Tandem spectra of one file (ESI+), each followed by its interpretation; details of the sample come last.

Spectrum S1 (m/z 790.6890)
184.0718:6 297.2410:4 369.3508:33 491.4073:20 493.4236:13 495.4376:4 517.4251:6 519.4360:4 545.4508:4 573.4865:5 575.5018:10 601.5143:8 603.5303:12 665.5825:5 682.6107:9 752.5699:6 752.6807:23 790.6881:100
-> Lipid: TG 46:3 (C49H88O6, [M+NH4]+). tR 9.7 min.

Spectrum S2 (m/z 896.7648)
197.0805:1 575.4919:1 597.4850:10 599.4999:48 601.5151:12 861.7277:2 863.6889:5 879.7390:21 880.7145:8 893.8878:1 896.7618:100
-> triacylglycerol; TG 54:6; C57H98O6; [M+NH4]+. Sum composition; the individual chains are not resolved. tR 10.0 min.

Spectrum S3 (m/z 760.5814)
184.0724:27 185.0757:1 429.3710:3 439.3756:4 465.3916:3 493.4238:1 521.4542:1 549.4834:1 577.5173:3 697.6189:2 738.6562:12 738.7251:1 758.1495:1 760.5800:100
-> PC 34:1, C42H82NO8P, [M+H]+; phosphatidylcholine by its class-specific fragments. tR 9.6 min.

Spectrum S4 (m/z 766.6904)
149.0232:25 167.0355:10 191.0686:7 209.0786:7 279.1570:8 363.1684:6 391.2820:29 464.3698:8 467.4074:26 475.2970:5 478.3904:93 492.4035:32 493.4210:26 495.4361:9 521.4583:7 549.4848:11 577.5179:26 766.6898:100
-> [M+NH4]+ of TG 44:1, C47H88O6 (rule-based lipid annotation). tR 9.9 min.

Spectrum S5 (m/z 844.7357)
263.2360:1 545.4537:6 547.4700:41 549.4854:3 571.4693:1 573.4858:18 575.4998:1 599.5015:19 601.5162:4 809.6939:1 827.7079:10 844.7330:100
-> [M+NH4]+ of TG 50:4, C53H94O6 (rule-based lipid annotation). tR 9.9 min.

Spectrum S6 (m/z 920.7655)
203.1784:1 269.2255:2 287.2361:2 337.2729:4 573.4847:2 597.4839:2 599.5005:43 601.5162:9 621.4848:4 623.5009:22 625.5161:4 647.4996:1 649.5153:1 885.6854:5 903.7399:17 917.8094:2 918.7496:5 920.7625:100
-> Lipid: TG 56:8 (C59H98O6, [M+NH4]+). tR 10.0 min.

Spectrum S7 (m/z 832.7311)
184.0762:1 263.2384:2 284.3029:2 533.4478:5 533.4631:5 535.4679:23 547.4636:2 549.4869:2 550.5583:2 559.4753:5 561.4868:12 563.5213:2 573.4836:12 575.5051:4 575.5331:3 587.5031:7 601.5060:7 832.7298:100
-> Level 4: C52H98NO6+. tR 10.1 min.

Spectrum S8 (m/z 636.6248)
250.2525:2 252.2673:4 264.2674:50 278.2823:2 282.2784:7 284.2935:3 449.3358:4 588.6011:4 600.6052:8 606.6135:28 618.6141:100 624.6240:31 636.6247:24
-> Cer 18:1;O2/23:0, C41H81NO3, [M+H]+; ceramide by its class-specific fragments. tR 8.7 min.

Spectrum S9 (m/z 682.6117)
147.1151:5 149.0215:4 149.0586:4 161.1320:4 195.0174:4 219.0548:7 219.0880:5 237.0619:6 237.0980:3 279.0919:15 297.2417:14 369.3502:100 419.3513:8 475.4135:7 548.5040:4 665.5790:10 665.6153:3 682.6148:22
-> [M+NH4]+ of CE 18:2;O, C45H76O3. Confidence 0.93. tR 9.7 min.

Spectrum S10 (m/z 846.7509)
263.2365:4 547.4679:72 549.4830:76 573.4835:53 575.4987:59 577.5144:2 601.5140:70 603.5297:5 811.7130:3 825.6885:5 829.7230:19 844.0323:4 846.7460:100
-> [M+NH4]+ of TG 50:3, C53H96O6 (rule-based lipid annotation). Sum composition; the individual chains are not resolved. tR 10.2 min.

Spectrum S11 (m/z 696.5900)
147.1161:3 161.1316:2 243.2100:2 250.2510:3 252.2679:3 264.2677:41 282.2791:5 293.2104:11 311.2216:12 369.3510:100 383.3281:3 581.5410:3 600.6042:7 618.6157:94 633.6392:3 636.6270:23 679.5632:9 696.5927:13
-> Composition C45H78NO4+; not identified further. Likely class: Steroids and steroid derivatives. Confidence 0.97. tR 8.8 min.

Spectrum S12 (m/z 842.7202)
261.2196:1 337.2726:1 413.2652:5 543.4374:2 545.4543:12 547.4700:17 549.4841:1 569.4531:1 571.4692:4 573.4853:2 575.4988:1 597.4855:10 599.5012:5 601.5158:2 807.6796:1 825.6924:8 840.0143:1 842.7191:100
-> [M+NH4]+ of TG 50:5, C53H92O6 (rule-based lipid annotation). tR 9.8 min.

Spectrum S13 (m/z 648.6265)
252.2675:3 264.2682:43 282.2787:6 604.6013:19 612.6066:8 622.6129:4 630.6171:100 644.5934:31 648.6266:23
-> [M+H]+ of Cer 18:1;O2/24:1, C42H81NO3 (rule-based lipid annotation). tR 8.5 min.

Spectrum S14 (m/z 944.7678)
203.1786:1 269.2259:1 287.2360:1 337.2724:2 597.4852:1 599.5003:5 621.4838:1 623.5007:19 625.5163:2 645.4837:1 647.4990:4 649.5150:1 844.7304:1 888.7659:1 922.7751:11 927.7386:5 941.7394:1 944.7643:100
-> triacylglycerol; TG 58:10; C61H98O6; [M+NH4]+. Sum composition; the individual chains are not resolved. tR 10.0 min.

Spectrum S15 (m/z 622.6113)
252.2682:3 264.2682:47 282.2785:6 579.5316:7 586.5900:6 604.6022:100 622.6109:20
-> Fragments are those of a ceramide. Mass fits Cer 18:1;O2/22:0, C40H79NO3, as [M+H]+. tR 8.5 min.

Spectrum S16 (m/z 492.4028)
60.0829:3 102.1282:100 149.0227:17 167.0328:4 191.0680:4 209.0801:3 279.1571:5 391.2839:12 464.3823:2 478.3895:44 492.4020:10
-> Composition C30H54NO4+; not identified further. Confidence 0.93. tR 9.9 min.

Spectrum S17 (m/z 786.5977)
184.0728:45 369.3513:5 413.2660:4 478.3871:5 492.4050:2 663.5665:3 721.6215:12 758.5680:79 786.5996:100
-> PC 36:2, C44H84NO8P, [M+H]+; phosphatidylcholine by its class-specific fragments. tR 9.5 min.

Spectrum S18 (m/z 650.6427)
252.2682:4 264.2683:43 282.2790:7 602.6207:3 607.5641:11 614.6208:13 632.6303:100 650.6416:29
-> ceramide; Cer 18:1;O2/24:0; C42H83NO3; [M+H]+. Double-bond positions are not determined. tR 8.9 min.

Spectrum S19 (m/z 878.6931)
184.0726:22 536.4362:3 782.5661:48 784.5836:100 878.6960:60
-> Unassigned. tR 9.6 min.

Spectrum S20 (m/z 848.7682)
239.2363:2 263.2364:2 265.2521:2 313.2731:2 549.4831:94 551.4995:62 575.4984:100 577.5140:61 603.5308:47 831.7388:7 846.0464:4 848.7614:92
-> [M+NH4]+ of TG 50:2, C53H98O6 (rule-based lipid annotation). Sum composition; the individual chains are not resolved. tR 10.4 min.

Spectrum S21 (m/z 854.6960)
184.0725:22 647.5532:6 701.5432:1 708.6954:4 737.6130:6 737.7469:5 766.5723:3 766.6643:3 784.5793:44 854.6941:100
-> Lipid: PC O-42:3 (C50H96NO7P, [M+H]+). tR 8.9 min.

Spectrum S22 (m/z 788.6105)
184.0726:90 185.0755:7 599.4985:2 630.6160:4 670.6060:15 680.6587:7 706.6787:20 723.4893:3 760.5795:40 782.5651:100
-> Level 3: PC 36:1 | C44H86NO8P | [M+H]+. Only the total of carbons and double bonds is known. tR 8.5 min.

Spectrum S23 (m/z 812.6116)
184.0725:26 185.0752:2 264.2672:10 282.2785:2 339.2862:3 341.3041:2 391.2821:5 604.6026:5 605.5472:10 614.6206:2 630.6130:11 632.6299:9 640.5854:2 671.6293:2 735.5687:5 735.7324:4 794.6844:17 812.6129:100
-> Lipid: PC 38:3 (C46H86NO8P, [M+H]+). tR 8.5 min.

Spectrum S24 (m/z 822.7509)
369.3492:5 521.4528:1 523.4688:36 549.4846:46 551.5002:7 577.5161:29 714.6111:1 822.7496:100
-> triacylglycerol; TG 48:1; C51H96O6; [M+NH4]+. tR 10.4 min.

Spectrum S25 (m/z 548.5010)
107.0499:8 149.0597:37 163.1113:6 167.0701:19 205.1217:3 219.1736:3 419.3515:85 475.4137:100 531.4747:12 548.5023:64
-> Composition C35H66NO3+; not identified further. Likely class: Fatty Acyls. Confidence 1.00. tR 8.2 min.

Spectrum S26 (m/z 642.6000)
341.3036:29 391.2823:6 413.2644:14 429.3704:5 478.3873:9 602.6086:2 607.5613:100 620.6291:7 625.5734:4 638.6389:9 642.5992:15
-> diacylglycerol; DG 18:0_18:0; C39H76O5; [M+NH4]+. tR 8.9 min.

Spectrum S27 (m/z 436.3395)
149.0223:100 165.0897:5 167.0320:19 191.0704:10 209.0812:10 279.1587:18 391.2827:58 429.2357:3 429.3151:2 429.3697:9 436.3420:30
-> C26H46NO4+; most likely C26H42O4 as [M+NH4]+. No structure assigned. Likely class: Benzene and substituted derivatives. Confidence 0.92. tR 8.4 min.

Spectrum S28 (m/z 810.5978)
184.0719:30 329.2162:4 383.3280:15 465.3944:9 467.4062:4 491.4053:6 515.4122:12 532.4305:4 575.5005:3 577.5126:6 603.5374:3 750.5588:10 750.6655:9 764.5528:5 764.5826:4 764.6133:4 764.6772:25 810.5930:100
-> phosphatidylcholine; PC 38:4; C46H84NO8P; [M+H]+. tR 9.7 min.

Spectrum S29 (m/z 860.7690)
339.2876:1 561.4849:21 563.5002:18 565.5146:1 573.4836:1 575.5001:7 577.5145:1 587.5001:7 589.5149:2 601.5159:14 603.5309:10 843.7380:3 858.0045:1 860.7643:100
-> Lipid: TG 51:3 (C54H98O6, [M+NH4]+). Sum composition; the individual chains are not resolved. tR 10.4 min.

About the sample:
Organism or sample type: Homo sapiens
Run details: material: plasma
Title: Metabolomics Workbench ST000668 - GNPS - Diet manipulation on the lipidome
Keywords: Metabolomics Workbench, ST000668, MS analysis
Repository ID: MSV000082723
